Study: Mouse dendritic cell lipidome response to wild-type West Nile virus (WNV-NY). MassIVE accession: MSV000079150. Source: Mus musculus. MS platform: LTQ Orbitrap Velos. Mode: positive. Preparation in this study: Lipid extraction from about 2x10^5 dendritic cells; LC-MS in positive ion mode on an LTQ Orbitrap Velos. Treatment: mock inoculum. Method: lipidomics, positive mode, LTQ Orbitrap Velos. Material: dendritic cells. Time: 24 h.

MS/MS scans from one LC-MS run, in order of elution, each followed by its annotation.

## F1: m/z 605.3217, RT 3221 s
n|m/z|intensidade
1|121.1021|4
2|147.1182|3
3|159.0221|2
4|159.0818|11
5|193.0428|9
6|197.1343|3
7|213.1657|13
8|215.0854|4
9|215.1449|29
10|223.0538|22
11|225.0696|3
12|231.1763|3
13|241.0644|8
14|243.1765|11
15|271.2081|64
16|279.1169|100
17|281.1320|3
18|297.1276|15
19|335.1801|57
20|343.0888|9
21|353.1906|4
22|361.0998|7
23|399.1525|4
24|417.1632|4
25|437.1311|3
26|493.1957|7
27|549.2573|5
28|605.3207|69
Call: [M+H]+ of C33H50O6P2: Bis (2,4-di-tert-butylphenyl) pentaerythritol diphosphite, CC(C)(C)c1ccc(OP2OCC3(CO2)COP(Oc2ccc(C(C)(C)C)cc2C(C)(C)C)OC3)c(C(C)(C)C)c1, or an isomer much like it. Class: Benzene and substituted derivatives. Confidence 0.91.
Ranked candidates for C33H50O6P2 [M+H]+: Bis (2,4-di-tert-butylphenyl) pentaerythritol diphosphite, CC(C)(C)c1ccc(OP2OCC3(CO2)COP(Oc2ccc(C(C)(C)C)cc2C(C)(C)C)OC3)c(C(C)(C)C)c1 (41%) | something else (59%)
Peak assignments: 159.0818 C11H11O+ | 213.1657 C16H21+ | 215.1449 C15H19O+ | 223.0538 C11H12O3P+ | 243.1765 C17H23O+ | 271.2081 C19H27O+ | 279.1169 C15H20O3P+ | 335.1801 C19H28O3P+ | 343.0888 C15H21O5P2+ | 361.0998 C15H23O6P2+ | 399.1525 C19H29O5P2+ | 493.1957 C25H35O6P2+ | 549.2573 C29H43O6P2+ loss of C4H8 | 605.3207 precursor

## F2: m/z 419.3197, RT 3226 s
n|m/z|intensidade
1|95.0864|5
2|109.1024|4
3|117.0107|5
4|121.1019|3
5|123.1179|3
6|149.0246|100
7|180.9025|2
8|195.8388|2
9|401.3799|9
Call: Ion C26H43O4+, likely [M+H]+ of C26H42O4; structure open. Class: Benzene and substituted derivatives. Confidence 0.94.
Ranked candidates for C26H42O4 [M+H]+: Diisononyl phthalate, CC(C)CCCCCCOC(=O)c1ccccc1C(=O)OCCCCCCC(C)C (26%) | Octyl decyl phthalate, CCCCCCCCCCOC(=O)c1ccccc1C(=O)OCCCCCCCC (6%) | 1-O-dodecyl 2-O-(4-methylpentyl) benzene-1,2-dicarboxylate, CCCCCCCCCCCCOC(=O)c1ccccc1C(=O)OCCCC(C)C (4%) | Dinonyl phthalate, CCCCCCCCCOC(=O)c1ccccc1C(=O)OCCCCCCCCC (3%) | something else (61%)
Peak assignments: 95.0864 C7H11+ | 109.1024 C8H13+ | 149.0246 C8H5O3+

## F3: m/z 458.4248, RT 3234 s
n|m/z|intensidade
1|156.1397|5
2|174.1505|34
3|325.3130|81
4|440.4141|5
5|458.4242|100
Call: Ion C27H56NO4+, likely [M+H]+ of C27H55NO4; structure open. Class: Fatty Acyls. Confidence 0.94.
Ranked candidates for C27H55NO4 [M+H]+: CCCCCCCCCCCCCCCCCC(=O)OC(C)CN(CC(C)O)CC(C)O (in silico) (10%) | something else (90%)
Peak assignments: 156.1397 C9H18NO+ | 174.1505 C9H20NO2+ | 325.3130 C21H41O2+ | 440.4141 C27H54NO3+ loss of H2O | 458.4242 precursor

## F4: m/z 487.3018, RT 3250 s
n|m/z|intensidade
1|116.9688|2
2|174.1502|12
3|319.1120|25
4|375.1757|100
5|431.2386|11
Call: Ion C29H44O4P+, likely [M+H]+ of C29H43O4P; structure open. Class: Organic phosphoric acids and derivatives. Confidence 0.92.
Ranked candidates for C29H43O4P [M+H]+: CC(C)(C)c1cc2c(c(C(C)(C)C)c1)OP(=O)(O)Oc1c(cc(C(C)(C)C)cc1C(C)(C)C)C2 (32%) | CC(C)(C)c1ccc2c(C(C)(C)C)c1Cc1c(C(C)(C)C)ccc(c1C(C)(C)C)OP(=O)(O)O2 (4%) | COP1(=O)Oc2c(cc(C(C)(C)C)cc2C(C)(C)C)-c2cc(C(C)(C)C)cc(C(C)(C)C)c2O1 (4%) | CC(C)(C)c1cc2c(c(C(C)(C)C)c1)Cc1c(cc(C(C)(C)C)cc1C(C)(C)C)OP(=O)(O)O2 (4%) | something else (56%)
Peak assignments: 319.1120 C17H20O4P+ | 375.1757 C21H28O4P+ | 431.2386 C25H36O4P+ loss of C4H8

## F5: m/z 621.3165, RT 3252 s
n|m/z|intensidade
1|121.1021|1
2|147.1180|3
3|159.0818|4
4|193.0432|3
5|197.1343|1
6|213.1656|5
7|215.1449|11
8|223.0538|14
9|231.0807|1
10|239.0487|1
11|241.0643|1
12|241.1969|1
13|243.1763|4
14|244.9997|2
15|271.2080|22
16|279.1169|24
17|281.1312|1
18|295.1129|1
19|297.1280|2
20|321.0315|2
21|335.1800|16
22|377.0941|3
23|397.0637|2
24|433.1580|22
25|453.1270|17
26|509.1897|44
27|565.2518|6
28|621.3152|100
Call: Ion C33H51O7P2+, likely [M+H]+ of C33H50O7P2; structure open. Class: Benzene and substituted derivatives. Confidence 0.96.
Ranked candidates for C33H50O7P2 [M+H]+: CC(C)(C)c1ccc(OP2OCC3(CO2)COP(=O)(Oc2ccc(C(C)(C)C)cc2C(C)(C)C)OC3)c(C(C)(C)C)c1 (30%) | CC(C)(C)c1ccc(OP2(=O)OCC3(CO2)COP(=O)(c2ccc(C(C)(C)C)cc2C(C)(C)C)OC3)c(C(C)(C)C)c1 (in silico) (4%) | something else (66%)
Peak assignments: 147.1180 C11H15+ | 159.0818 C11H11O+ | 213.1656 C16H21+ | 215.1449 C15H19O+ | 223.0538 C11H12O3P+ | 243.1763 C17H23O+ | 244.9997 C5H11O7P2+ | 271.2080 C19H27O+ | 279.1169 C15H20O3P+ | 297.1280 C15H22O4P+ | 335.1800 C19H28O3P+ | 377.0941 C15H23O7P2+ | 397.0637 C17H19O7P2+ | 433.1580 C19H31O7P2+ | 453.1270 C21H27O7P2+ | 509.1897 C25H35O7P2+ | 565.2518 C29H43O7P2+ loss of C4H8 | 621.3152 precursor

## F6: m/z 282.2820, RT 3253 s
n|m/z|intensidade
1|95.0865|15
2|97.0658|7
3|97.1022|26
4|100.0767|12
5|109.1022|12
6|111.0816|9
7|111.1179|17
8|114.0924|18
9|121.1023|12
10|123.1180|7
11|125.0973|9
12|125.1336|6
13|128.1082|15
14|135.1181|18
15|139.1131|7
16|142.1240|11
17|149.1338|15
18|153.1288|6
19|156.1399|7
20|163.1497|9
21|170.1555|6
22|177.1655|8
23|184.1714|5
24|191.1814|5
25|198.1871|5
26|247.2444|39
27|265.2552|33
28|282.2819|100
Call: Ion formula C18H36NO+; adduct and structure open. Class: Fatty Acyls. Confidence 1.00.
Peak assignments: 95.0865 C7H11+ | 97.0658 C6H9O+ | 97.1022 C7H13+ | 100.0767 C5H10NO+ | 109.1022 C8H13+ | 111.0816 C7H11O+ | 111.1179 C8H15+ | 114.0924 C6H12NO+ | 121.1023 C9H13+ | 123.1180 C9H15+ | 125.0973 C8H13O+ | 125.1336 C9H17+ | 128.1082 C7H14NO+ | 135.1181 C10H15+ | 139.1131 C9H15O+ | 142.1240 C8H16NO+ | 149.1338 C11H17+ | 153.1288 C10H17O+ | 156.1399 C9H18NO+ | 170.1555 C10H20NO+ | 184.1714 C11H22NO+ loss of C7H14 | 198.1871 C12H24NO+ loss of C6H12 | 247.2444 C18H31+ loss of H2O + NH3 | 265.2552 C18H33O+ loss of NH3 | 282.2819 precursor

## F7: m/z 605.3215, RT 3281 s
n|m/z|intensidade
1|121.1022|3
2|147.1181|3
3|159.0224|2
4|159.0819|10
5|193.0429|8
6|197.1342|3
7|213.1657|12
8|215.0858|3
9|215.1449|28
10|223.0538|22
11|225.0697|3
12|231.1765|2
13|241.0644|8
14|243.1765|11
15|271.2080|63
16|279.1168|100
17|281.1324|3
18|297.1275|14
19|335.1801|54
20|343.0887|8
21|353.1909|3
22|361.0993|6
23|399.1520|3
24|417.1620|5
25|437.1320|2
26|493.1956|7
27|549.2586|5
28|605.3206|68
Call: C33H50O6P2, seen as [M+H]+. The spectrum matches Bis (2,4-di-tert-butylphenyl) pentaerythritol diphosphite, CC(C)(C)c1ccc(OP2OCC3(CO2)COP(Oc2ccc(C(C)(C)C)cc2C(C)(C)C)OC3)c(C(C)(C)C)c1 (MSI level 2).
Peak assignments: 159.0819 C11H11O+ | 213.1657 C16H21+ | 215.1449 C15H19O+ | 223.0538 C11H12O3P+ | 243.1765 C17H23O+ | 271.2080 C19H27O+ | 279.1168 C15H20O3P+ | 335.1801 C19H28O3P+ | 605.3206 precursor

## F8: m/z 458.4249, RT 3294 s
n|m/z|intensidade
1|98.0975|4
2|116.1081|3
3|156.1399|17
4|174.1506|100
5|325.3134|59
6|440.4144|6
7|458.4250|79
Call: Ion C27H56NO4+, likely [M+H]+ of C27H55NO4; structure open. Class: Fatty Acyls. Confidence 0.94.
Ranked candidates for C27H55NO4 [M+H]+: CCCCCCCCCCCCCCCCCC(=O)OC(C)CN(CC(C)O)CC(C)O (in silico) (10%) | something else (90%)
Peak assignments: 156.1399 C9H18NO+ | 174.1506 C9H20NO2+ | 325.3134 C21H41O2+ | 440.4144 C27H54NO3+ loss of H2O | 458.4250 precursor

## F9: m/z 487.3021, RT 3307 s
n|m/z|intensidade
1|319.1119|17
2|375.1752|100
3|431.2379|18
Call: Ion C29H44O4P+, likely [M+H]+ of C29H43O4P; structure open. Class: Organic phosphoric acids and derivatives. Confidence 0.92.
Ranked candidates for C29H43O4P [M+H]+: CC(C)(C)c1cc2c(c(C(C)(C)C)c1)OP(=O)(O)Oc1c(cc(C(C)(C)C)cc1C(C)(C)C)C2 (33%) | CC(C)(C)c1ccc2c(C(C)(C)C)c1Cc1c(C(C)(C)C)ccc(c1C(C)(C)C)OP(=O)(O)O2 (4%) | COP1(=O)Oc2c(cc(C(C)(C)C)cc2C(C)(C)C)-c2cc(C(C)(C)C)cc(C(C)(C)C)c2O1 (4%) | CC(C)(C)c1cc2c(c(C(C)(C)C)c1)Cc1c(cc(C(C)(C)C)cc1C(C)(C)C)OP(=O)(O)O2 (4%) | something else (55%)
Peak assignments: 319.1119 C17H20O4P+ | 375.1752 C21H28O4P+ | 431.2379 C25H36O4P+ loss of C4H8

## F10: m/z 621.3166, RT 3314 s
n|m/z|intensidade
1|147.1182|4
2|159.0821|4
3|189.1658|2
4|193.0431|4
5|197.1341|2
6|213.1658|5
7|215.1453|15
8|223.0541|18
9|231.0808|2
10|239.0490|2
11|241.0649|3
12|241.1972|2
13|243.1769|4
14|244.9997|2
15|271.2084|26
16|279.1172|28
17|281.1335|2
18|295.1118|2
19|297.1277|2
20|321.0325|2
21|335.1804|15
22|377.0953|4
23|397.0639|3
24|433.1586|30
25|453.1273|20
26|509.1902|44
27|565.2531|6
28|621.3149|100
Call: Ion C33H51O7P2+, likely [M+H]+ of C33H50O7P2; structure open. Class: Benzene and substituted derivatives. Confidence 0.96.
Ranked candidates for C33H50O7P2 [M+H]+: CC(C)(C)c1ccc(OP2OCC3(CO2)COP(=O)(Oc2ccc(C(C)(C)C)cc2C(C)(C)C)OC3)c(C(C)(C)C)c1 (30%) | CC(C)(C)c1ccc(OP2(=O)OCC3(CO2)COP(=O)(c2ccc(C(C)(C)C)cc2C(C)(C)C)OC3)c(C(C)(C)C)c1 (in silico) (4%) | something else (66%)
Peak assignments: 147.1182 C11H15+ | 159.0821 C11H11O+ | 197.1341 C15H17+ | 213.1658 C16H21+ | 215.1453 C15H19O+ | 223.0541 C11H12O3P+ | 231.0808 C10H16O4P+ | 241.0649 C11H14O4P+ | 241.1972 C18H25+ | 243.1769 C17H23O+ | 244.9997 C5H11O7P2+ | 271.2084 C19H27O+ | 279.1172 C15H20O3P+ | 295.1118 C15H20O4P+ | 297.1277 C15H22O4P+ | 321.0325 C11H15O7P2+ | 335.1804 C19H28O3P+ | 377.0953 C15H23O7P2+ | 397.0639 C17H19O7P2+ | 433.1586 C19H31O7P2+ | 453.1273 C21H27O7P2+ | 509.1902 C25H35O7P2+ | 565.2531 C29H43O7P2+ loss of C4H8 | 621.3149 precursor

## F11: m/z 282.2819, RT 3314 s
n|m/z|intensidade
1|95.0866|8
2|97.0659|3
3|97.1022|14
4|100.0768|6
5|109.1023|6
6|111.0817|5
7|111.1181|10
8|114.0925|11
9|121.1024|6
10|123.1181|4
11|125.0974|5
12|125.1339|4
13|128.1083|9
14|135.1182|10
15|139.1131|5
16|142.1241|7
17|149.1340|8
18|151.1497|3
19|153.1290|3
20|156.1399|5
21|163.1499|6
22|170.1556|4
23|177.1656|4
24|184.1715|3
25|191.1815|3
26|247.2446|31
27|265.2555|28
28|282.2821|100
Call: Ion formula C18H36NO+; adduct and structure open. Class: Fatty Acyls. Confidence 1.00.
Peak assignments: 95.0866 C7H11+ | 97.0659 C6H9O+ | 97.1022 C7H13+ | 100.0768 C5H10NO+ | 109.1023 C8H13+ | 111.0817 C7H11O+ | 111.1181 C8H15+ | 114.0925 C6H12NO+ | 121.1024 C9H13+ | 123.1181 C9H15+ | 125.0974 C8H13O+ | 125.1339 C9H17+ | 128.1083 C7H14NO+ | 135.1182 C10H15+ | 139.1131 C9H15O+ | 142.1241 C8H16NO+ | 149.1340 C11H17+ | 151.1497 C11H19+ | 153.1290 C10H17O+ | 156.1399 C9H18NO+ | 170.1556 C10H20NO+ | 184.1715 C11H22NO+ loss of C7H14 | 247.2446 C18H31+ loss of H2O + NH3 | 265.2555 C18H33O+ loss of NH3 | 282.2821 precursor

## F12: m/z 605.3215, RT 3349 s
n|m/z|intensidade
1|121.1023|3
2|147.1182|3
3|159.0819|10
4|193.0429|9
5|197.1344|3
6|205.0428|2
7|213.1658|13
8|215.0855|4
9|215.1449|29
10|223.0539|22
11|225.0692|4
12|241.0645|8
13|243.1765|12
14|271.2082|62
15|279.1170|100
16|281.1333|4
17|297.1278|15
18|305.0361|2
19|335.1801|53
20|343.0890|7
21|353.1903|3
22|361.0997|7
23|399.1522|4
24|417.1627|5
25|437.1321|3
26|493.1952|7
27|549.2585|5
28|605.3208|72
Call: Level 2: Bis (2,4-di-tert-butylphenyl) pentaerythritol diphosphite | C33H50O6P2 | [M+H]+ | CC(C)(C)c1ccc(OP2OCC3(CO2)COP(Oc2ccc(C(C)(C)C)cc2C(C)(C)C)OC3)c(C(C)(C)C)c1 Regioisomers cannot be ruled out by MS2.
Peak assignments: 159.0819 C11H11O+ | 213.1658 C16H21+ | 215.1449 C15H19O+ | 223.0539 C11H12O3P+ | 243.1765 C17H23O+ | 271.2082 C19H27O+ | 279.1170 C15H20O3P+ | 335.1801 C19H28O3P+ | 605.3208 precursor

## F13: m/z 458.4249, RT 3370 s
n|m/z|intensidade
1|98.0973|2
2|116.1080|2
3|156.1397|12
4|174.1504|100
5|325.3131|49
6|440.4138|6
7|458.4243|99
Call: Ion C27H56NO4+, likely [M+H]+ of C27H55NO4; structure open. Class: Fatty Acyls. Confidence 0.94.
Ranked candidates for C27H55NO4 [M+H]+: CCCCCCCCCCCCCCCCCC(=O)OC(C)CN(CC(C)O)CC(C)O (in silico) (10%) | something else (90%)
Peak assignments: 156.1397 C9H18NO+ | 174.1504 C9H20NO2+ | 325.3131 C21H41O2+ | 440.4138 C27H54NO3+ loss of H2O | 458.4243 precursor

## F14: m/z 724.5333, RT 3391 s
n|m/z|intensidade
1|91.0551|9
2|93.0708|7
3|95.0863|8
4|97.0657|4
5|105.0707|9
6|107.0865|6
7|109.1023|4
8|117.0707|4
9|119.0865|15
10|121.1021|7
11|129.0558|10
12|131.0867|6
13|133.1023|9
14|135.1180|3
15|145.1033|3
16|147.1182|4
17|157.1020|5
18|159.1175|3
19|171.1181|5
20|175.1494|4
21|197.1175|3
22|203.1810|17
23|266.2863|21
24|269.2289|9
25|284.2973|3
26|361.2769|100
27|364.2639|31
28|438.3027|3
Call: Ion formula C41H75NO7P+; adduct and structure open. Class: Glycerophospholipids. Confidence 1.00.
Peak assignments: 91.0551 C7H7+ | 93.0708 C7H9+ | 95.0863 C7H11+ | 105.0707 C8H9+ | 107.0865 C8H11+ | 109.1023 C8H13+ | 119.0865 C9H11+ | 121.1021 C9H13+ | 129.0558 C6H9O3+ | 131.0867 C10H11+ | 133.1023 C10H13+ | 157.1020 C12H13+ | 171.1181 C13H15+ | 203.1810 C15H23+ | 266.2863 C18H36N+ | 269.2289 C20H29+ | 361.2769 C23H37O3+ | 364.2639 C18H39NO4P+

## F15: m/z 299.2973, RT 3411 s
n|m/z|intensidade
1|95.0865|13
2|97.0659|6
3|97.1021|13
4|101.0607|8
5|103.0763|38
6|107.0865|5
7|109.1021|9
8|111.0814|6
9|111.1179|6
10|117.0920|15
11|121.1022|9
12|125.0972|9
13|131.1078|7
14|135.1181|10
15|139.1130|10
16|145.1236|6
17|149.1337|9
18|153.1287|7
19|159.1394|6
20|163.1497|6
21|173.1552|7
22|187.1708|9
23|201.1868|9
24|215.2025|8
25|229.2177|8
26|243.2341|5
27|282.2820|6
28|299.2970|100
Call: Ion formula C19H39O2+; adduct and structure open. Class: Fatty Acyls. Confidence 1.00.
Peak assignments: 95.0865 C7H11+ | 97.0659 C6H9O+ | 97.1021 C7H13+ | 101.0607 C5H9O2+ | 103.0763 C5H11O2+ | 107.0865 C8H11+ | 109.1021 C8H13+ | 111.0814 C7H11O+ | 111.1179 C8H15+ | 117.0920 C6H13O2+ | 121.1022 C9H13+ | 125.0972 C8H13O+ | 131.1078 C7H15O2+ | 135.1181 C10H15+ | 139.1130 C9H15O+ | 145.1236 C8H17O2+ | 149.1337 C11H17+ | 153.1287 C10H17O+ | 159.1394 C9H19O2+ | 163.1497 C12H19+ | 173.1552 C10H21O2+ | 187.1708 C11H23O2+ | 201.1868 C12H25O2+ loss of C7H14 | 215.2025 C13H27O2+ loss of C6H12 | 229.2177 C14H29O2+ loss of C5H10 | 243.2341 C15H31O2+ loss of C4H8 | 299.2970 precursor

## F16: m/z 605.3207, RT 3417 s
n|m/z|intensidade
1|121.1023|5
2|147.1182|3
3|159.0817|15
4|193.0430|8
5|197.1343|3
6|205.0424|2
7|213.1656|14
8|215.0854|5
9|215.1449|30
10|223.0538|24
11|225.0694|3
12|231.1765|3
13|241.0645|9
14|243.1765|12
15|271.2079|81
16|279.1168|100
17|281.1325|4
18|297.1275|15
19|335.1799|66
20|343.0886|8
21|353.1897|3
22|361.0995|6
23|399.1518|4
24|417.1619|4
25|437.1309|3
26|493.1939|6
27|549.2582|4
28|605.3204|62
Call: [M+H]+, C33H50O6P2, C1OP(Oc2ccc(C(C)(C)C)cc2C(C)(C)C)OCC12COP(Oc1ccc(C(C)(C)C)cc1C(C)(C)C)OC2, Bis (2,4-di-tert-butylphenyl) pentaerythritol diphosphite [level 2].
Peak assignments: 159.0817 C11H11O+ | 213.1656 C16H21+ | 215.1449 C15H19O+ | 223.0538 C11H12O3P+ | 243.1765 C17H23O+ | 271.2079 C19H27O+ | 279.1168 C15H20O3P+ | 335.1799 C19H28O3P+ | 605.3204 precursor

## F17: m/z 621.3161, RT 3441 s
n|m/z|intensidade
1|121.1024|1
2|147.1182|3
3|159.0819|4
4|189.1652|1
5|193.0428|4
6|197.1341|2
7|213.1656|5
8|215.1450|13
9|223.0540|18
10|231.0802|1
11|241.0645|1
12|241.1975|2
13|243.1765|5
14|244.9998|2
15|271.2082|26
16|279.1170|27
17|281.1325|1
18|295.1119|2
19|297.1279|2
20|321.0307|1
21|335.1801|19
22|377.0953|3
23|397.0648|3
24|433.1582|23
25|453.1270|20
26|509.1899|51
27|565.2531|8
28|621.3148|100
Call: Ion C33H51O7P2+, likely [M+H]+ of C33H50O7P2; structure open. Class: Benzene and substituted derivatives. Confidence 0.96.
Ranked candidates for C33H50O7P2 [M+H]+: CC(C)(C)c1ccc(OP2OCC3(CO2)COP(=O)(Oc2ccc(C(C)(C)C)cc2C(C)(C)C)OC3)c(C(C)(C)C)c1 (30%) | CC(C)(C)c1ccc(OP2(=O)OCC3(CO2)COP(=O)(c2ccc(C(C)(C)C)cc2C(C)(C)C)OC3)c(C(C)(C)C)c1 (in silico) (4%) | something else (66%)
Peak assignments: 147.1182 C11H15+ | 159.0819 C11H11O+ | 213.1656 C16H21+ | 215.1450 C15H19O+ | 223.0540 C11H12O3P+ | 243.1765 C17H23O+ | 271.2082 C19H27O+ | 279.1170 C15H20O3P+ | 297.1279 C15H22O4P+ | 335.1801 C19H28O3P+ | 377.0953 C15H23O7P2+ | 397.0648 C17H19O7P2+ | 433.1582 C19H31O7P2+ | 453.1270 C21H27O7P2+ | 509.1899 C25H35O7P2+ | 565.2531 C29H43O7P2+ loss of C4H8 | 621.3148 precursor

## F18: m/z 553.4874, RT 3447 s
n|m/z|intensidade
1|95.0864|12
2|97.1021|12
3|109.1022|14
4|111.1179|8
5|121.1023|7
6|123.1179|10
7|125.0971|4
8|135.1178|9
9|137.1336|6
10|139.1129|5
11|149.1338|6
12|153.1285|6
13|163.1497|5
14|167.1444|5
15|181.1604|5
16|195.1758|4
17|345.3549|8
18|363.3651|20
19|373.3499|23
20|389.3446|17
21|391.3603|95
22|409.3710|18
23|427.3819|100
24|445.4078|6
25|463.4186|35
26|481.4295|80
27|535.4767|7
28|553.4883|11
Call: Best ion formula, uncertain: C34H65O5+. Confidence 0.60.
Peak assignments: 95.0864 C7H11+ | 97.1021 C7H13+ | 109.1022 C8H13+ | 111.1179 C8H15+ | 121.1023 C9H13+ | 123.1179 C9H15+ | 125.0971 C8H13O+ | 135.1178 C10H15+ | 137.1336 C10H17+ | 139.1129 C9H15O+ | 149.1338 C11H17+ | 153.1285 C10H17O+ | 163.1497 C12H19+ | 167.1444 C11H19O+ | 181.1604 C12H21O+ | 195.1758 C13H23O+ | 345.3549 C25H45+ | 363.3651 C25H47O+ | 391.3603 C26H47O2+ | 409.3710 C26H49O3+ | 427.3819 C26H51O4+ | 463.4186 C30H55O3+ loss of C4H10O2 | 481.4295 C30H57O4+ loss of C4H8O | 535.4767 C34H63O4+ loss of H2O | 553.4883 precursor

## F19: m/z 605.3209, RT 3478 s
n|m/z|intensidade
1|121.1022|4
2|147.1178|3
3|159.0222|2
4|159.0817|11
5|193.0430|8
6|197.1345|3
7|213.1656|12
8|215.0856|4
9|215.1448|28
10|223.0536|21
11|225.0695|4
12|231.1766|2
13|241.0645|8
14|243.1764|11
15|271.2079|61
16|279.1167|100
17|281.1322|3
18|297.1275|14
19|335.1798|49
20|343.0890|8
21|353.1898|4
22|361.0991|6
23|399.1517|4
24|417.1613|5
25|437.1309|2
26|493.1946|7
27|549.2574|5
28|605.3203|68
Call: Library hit: Bis (2,4-di-tert-butylphenyl) pentaerythritol diphosphite; C33H50O6P2; [M+H]+; CC(C)(C)c1ccc(OP2OCC3(CO2)COP(Oc2ccc(C(C)(C)C)cc2C(C)(C)C)OC3)c(C(C)(C)C)c1.
Peak assignments: 159.0817 C11H11O+ | 213.1656 C16H21+ | 215.1448 C15H19O+ | 223.0536 C11H12O3P+ | 243.1764 C17H23O+ | 271.2079 C19H27O+ | 279.1167 C15H20O3P+ | 335.1798 C19H28O3P+ | 605.3203 precursor

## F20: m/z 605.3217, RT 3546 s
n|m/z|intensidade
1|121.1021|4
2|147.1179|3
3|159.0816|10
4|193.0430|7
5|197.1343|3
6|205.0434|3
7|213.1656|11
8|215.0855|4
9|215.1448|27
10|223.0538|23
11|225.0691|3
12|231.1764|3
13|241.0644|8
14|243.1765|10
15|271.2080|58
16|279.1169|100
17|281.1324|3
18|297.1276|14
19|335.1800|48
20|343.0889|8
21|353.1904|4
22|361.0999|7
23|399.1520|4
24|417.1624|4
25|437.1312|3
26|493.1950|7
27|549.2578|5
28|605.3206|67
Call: [M+H]+ of C33H50O6P2: Bis (2,4-di-tert-butylphenyl) pentaerythritol diphosphite, CC(C)(C)c1ccc(OP2OCC3(CO2)COP(Oc2ccc(C(C)(C)C)cc2C(C)(C)C)OC3)c(C(C)(C)C)c1, or an isomer much like it. Class: Benzene and substituted derivatives. Confidence 0.91.
Ranked candidates for C33H50O6P2 [M+H]+: Bis (2,4-di-tert-butylphenyl) pentaerythritol diphosphite, CC(C)(C)c1ccc(OP2OCC3(CO2)COP(Oc2ccc(C(C)(C)C)cc2C(C)(C)C)OC3)c(C(C)(C)C)c1 (41%) | something else (59%)
Peak assignments: 159.0816 C11H11O+ | 213.1656 C16H21+ | 215.0855 C10H16O3P+ | 215.1448 C15H19O+ | 223.0538 C11H12O3P+ | 243.1765 C17H23O+ | 271.2080 C19H27O+ | 279.1169 C15H20O3P+ | 335.1800 C19H28O3P+ | 343.0889 C15H21O5P2+ | 361.0999 C15H23O6P2+ | 493.1950 C25H35O6P2+ | 549.2578 C29H43O6P2+ loss of C4H8 | 605.3206 precursor

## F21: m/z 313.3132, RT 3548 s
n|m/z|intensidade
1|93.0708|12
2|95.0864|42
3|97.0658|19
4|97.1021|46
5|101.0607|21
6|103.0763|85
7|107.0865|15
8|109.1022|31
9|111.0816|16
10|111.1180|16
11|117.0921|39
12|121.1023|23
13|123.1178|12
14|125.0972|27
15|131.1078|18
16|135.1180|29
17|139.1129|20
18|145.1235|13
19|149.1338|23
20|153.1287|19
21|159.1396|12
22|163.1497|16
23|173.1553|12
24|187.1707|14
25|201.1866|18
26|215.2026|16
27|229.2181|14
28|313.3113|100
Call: Ion formula C20H41O2+; adduct and structure open. Class: Fatty Acyls. Confidence 1.00.
Peak assignments: 93.0708 C7H9+ | 95.0864 C7H11+ | 97.0658 C6H9O+ | 97.1021 C7H13+ | 101.0607 C5H9O2+ | 103.0763 C5H11O2+ | 107.0865 C8H11+ | 109.1022 C8H13+ | 111.0816 C7H11O+ | 111.1180 C8H15+ | 117.0921 C6H13O2+ | 121.1023 C9H13+ | 123.1178 C9H15+ | 125.0972 C8H13O+ | 131.1078 C7H15O2+ | 135.1180 C10H15+ | 139.1129 C9H15O+ | 145.1235 C8H17O2+ | 149.1338 C11H17+ | 153.1287 C10H17O+ | 159.1396 C9H19O2+ | 163.1497 C12H19+ | 173.1553 C10H21O2+ | 187.1707 C11H23O2+ | 201.1866 C12H25O2+ | 215.2026 C13H27O2+ loss of C7H14 | 229.2181 C14H29O2+ loss of C6H12 | 313.3113 precursor

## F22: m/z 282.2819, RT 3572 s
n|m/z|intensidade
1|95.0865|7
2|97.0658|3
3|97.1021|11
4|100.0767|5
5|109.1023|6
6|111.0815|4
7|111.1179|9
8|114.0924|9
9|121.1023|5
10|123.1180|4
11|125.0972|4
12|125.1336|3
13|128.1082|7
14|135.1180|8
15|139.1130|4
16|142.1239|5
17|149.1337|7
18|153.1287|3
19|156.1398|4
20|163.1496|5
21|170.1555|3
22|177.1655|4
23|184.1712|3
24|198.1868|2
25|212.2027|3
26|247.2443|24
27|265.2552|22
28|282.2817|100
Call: Ion formula C18H36NO+; adduct and structure open. Class: Fatty Acyls. Confidence 1.00.
Peak assignments: 95.0865 C7H11+ | 97.0658 C6H9O+ | 97.1021 C7H13+ | 100.0767 C5H10NO+ | 109.1023 C8H13+ | 111.0815 C7H11O+ | 111.1179 C8H15+ | 114.0924 C6H12NO+ | 121.1023 C9H13+ | 123.1180 C9H15+ | 125.0972 C8H13O+ | 125.1336 C9H17+ | 128.1082 C7H14NO+ | 135.1180 C10H15+ | 139.1130 C9H15O+ | 142.1239 C8H16NO+ | 149.1337 C11H17+ | 153.1287 C10H17O+ | 156.1398 C9H18NO+ | 170.1555 C10H20NO+ | 184.1712 C11H22NO+ loss of C7H14 | 198.1868 C12H24NO+ loss of C6H12 | 212.2027 C13H26NO+ loss of C5H10 | 247.2443 C18H31+ loss of H2O + NH3 | 265.2552 C18H33O+ loss of NH3 | 282.2817 precursor
